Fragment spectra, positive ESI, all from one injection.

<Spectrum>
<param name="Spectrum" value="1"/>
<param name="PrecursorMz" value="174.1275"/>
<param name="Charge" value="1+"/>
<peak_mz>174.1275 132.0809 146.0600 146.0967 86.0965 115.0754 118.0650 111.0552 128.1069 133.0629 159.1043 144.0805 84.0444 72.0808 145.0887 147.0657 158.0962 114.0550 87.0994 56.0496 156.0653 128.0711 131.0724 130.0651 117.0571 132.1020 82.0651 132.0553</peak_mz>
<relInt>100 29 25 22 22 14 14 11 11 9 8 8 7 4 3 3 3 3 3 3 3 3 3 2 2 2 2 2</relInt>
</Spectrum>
The ion is C12H16N+. (p = 1.00). tR 244 s.
Peak assignments: m/z 174.1275 C12H16N+ precursor; m/z 159.1043 C11H13N+•; m/z 158.0962 C11H12N+; m/z 146.0967 C10H12N+; m/z 145.0887 C10H11N+•; m/z 144.0805 C10H10N+; m/z 132.0809 C9H10N+; m/z 130.0651 C9H8N+; m/z 118.0650 C8H8N+; m/z 86.0965 C5H12N+; m/z 82.0651 C5H8N+; m/z 72.0808 C4H10N+; m/z 56.0496 C3H6N+
Structure candidates, most likely first: 2,2,4-Trimethyl-1,2-dihydroquinoline, CC1=CC(C)(C)Nc2ccccc21 as [M+H]+ 15%; 2-(1,2,3,4-tetrahydroquinolin-2-yl)propan-2-ol, CC(C)(O)C1CCc2ccccc2N1 as [M+H-H2O]+ 4%; none of these 81%

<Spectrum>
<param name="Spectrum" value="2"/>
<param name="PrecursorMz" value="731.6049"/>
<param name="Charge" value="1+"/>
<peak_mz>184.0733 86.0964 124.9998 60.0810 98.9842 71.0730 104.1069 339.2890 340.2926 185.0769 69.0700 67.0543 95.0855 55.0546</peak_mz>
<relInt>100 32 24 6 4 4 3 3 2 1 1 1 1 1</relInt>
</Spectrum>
Level 3: SM 36:1;O2 | C41H83N2O6P | [M+H]+. tR 242 s.
Peak assignments: m/z 184.0733 C5H15NO4P+; m/z 124.9998 C2H6O4P+; m/z 98.9842 H4O4P+; m/z 86.0964 C5H12N+; m/z 60.0810 C3H10N+

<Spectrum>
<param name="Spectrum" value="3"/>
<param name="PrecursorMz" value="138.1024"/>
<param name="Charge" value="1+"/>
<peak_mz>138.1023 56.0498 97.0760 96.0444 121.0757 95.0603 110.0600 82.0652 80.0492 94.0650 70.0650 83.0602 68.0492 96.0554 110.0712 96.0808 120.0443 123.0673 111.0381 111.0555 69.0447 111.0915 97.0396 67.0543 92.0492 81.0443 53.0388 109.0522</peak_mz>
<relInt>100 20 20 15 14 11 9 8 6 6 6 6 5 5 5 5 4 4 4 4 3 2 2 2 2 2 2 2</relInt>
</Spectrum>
The ion is C7H12N3+. (p = 0.98). tR 243 s.
Peak assignments: m/z 138.1023 C7H12N3+ precursor; m/z 121.0757 C7H9N2+; m/z 111.0915 C6H11N2+; m/z 110.0712 C5H8N3+; m/z 97.0760 C5H9N2+; m/z 96.0808 C6H10N+; m/z 96.0554 C4H6N3+; m/z 95.0603 C5H7N2+; m/z 94.0650 C6H8N+; m/z 92.0492 C6H6N+; m/z 83.0602 C4H7N2+; m/z 82.0652 C5H8N+; m/z 81.0443 C4H5N2+; m/z 80.0492 C5H6N+; m/z 70.0650 C4H8N+; m/z 69.0447 C3H5N2+; m/z 68.0492 C4H6N+; m/z 67.0543 C5H7+; m/z 56.0498 C3H6N+; m/z 53.0388 C4H5+

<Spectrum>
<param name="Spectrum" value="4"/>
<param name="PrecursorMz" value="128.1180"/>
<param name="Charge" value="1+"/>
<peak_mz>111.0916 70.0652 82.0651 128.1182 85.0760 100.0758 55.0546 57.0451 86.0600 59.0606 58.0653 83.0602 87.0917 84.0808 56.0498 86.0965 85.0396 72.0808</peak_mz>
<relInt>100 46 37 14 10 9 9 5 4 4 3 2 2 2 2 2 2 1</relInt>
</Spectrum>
C6H14N3+; most likely C6H13N3 as [M+H]+. No structure assigned. (p = 0.90). tR 238 s.
Peak assignments: m/z 128.1182 C6H14N3+ precursor; m/z 111.0916 C6H11N2+; m/z 85.0760 C4H9N2+; m/z 82.0651 C5H8N+; m/z 70.0652 C4H8N+; m/z 59.0606 C2H7N2+; m/z 57.0451 C2H5N2+; m/z 55.0546 C4H7+
Structure candidates for C6H13N3 [M+H]+, most likely first: 2-(2-methyl-4,5-dihydroimidazol-1-yl)ethanamine, CC1=NCCN1CCN 23%; (2-methyl-1,4,5,6-tetrahydropyrimidin-6-yl)methanamine, CC1=NCCC(CN)N1 6%; 2,6-dimethyl-1,4,5,6-tetrahydropyrimidin-4-amine, CC1=NC(N)CC(C)N1 4%; none of these 67%

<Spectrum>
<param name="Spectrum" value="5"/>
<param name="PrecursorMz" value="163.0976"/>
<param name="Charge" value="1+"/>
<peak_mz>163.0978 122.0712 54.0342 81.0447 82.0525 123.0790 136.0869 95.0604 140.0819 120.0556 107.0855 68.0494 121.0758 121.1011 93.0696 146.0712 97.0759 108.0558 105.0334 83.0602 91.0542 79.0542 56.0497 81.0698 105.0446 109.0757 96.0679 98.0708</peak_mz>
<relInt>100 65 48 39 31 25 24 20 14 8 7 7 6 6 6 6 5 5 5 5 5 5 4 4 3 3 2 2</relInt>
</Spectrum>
The ion is C8H11N4+. (p = 1.00). tR 239 s.
Peak assignments: m/z 163.0978 C8H11N4+ precursor; m/z 146.0712 C8H8N3+; m/z 136.0869 C7H10N3+; m/z 123.0790 C6H9N3+•; m/z 122.0712 C6H8N3+; m/z 121.0758 C7H9N2+; m/z 120.0556 C6H6N3+; m/z 108.0558 C5H6N3+; m/z 105.0446 C6H5N2+; m/z 97.0759 C5H9N2+; m/z 95.0604 C5H7N2+; m/z 83.0602 C4H7N2+; m/z 81.0698 C6H9+; m/z 81.0447 C4H5N2+; m/z 79.0542 C6H7+; m/z 68.0494 C4H6N+; m/z 56.0497 C3H6N+; m/z 54.0342 C3H4N+

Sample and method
Organism or sample type: Mus musculus
Instrument: Q Exactive
Health: healthy
Material: large intestine tissue
Method: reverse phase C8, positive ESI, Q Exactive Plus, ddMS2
Time: 89 days post infection
Setting: 7.5 cm from anus
Treatment: uninfected control
Title: Mice GIMap Large-Intestine Positive
Repository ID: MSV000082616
